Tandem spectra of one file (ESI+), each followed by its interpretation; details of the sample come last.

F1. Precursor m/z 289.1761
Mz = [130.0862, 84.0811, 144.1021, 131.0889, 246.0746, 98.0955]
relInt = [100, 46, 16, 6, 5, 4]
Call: Likely formula C13H24N2O5 ([M+H]+, ion C13H25N2O5+). Likely class: Carboxylic acids and derivatives. (p = 0.95). RT = 1.8 min.
Fragment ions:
m/z 144.1021 C7H14NO2+
m/z 130.0862 C6H12NO2+
m/z 98.0955 C6H12N+
m/z 84.0811 C5H10N+

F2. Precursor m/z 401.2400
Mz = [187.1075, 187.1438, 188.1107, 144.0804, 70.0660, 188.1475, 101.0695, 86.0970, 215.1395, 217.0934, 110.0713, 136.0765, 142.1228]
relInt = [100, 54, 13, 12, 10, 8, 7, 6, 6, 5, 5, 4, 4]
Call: Likely formula C18H32N4O6 ([M+H]+, ion C18H33N4O6+). (p = 0.95). RT = 1.6 min.
Fragment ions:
m/z 217.0934 C7H13N4O4+
m/z 215.1395 C10H19N2O3+
m/z 187.1438 C9H19N2O2+
m/z 187.1075 C8H15N2O3+
m/z 144.0804 C10H10N+
m/z 142.1228 C8H16NO+
m/z 136.0765 C8H10NO+
m/z 110.0713 C5H8N3+
m/z 86.0970 C5H12N+
m/z 70.0660 C4H8N+

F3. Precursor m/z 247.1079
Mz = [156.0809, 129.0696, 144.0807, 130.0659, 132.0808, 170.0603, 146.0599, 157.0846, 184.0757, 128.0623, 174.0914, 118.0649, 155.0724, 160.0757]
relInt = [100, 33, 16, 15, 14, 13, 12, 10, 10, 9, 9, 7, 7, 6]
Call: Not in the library, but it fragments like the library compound (COC(=O)C1(C)NCCc2c1[nH]c1ccccc21) offset by +1.9793 = +O -CH2. Ion C13H15N2O3+, neutral C13H14N2O3. Treat the relationship as a lead only. RT = 1.4 min.
Fragment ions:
m/z 184.0757 C12H10NO+ (loss of CH5NO2)
m/z 170.0603 C11H8NO+ (loss of C2H7NO2)
m/z 160.0757 C10H10NO+ (loss of C3H5NO2)
m/z 156.0809 C11H10N+ (loss of C2H5NO3)
m/z 146.0599 C9H8NO+
m/z 144.0807 C10H10N+
m/z 130.0659 C9H8N+
m/z 129.0696 C10H9+
m/z 118.0649 C8H8N+

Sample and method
Species: Homo sapiens
Instrument: maXis
Preparation in this study: Dry fecal swabs extracted with 90% ethanol, resuspended in 50% methanol; internal standards sulfonamides; C18 reverse-phase UHPLC, Bruker maXis Impact HD, positive ESI.
Sample: extract: 90% ethanol, resuspended in 50% methanol; material: feces (swab extract); method: C18 RP-UHPLC, positive ESI, Bruker maXis Impact HD
Dataset: feeding study
Accession: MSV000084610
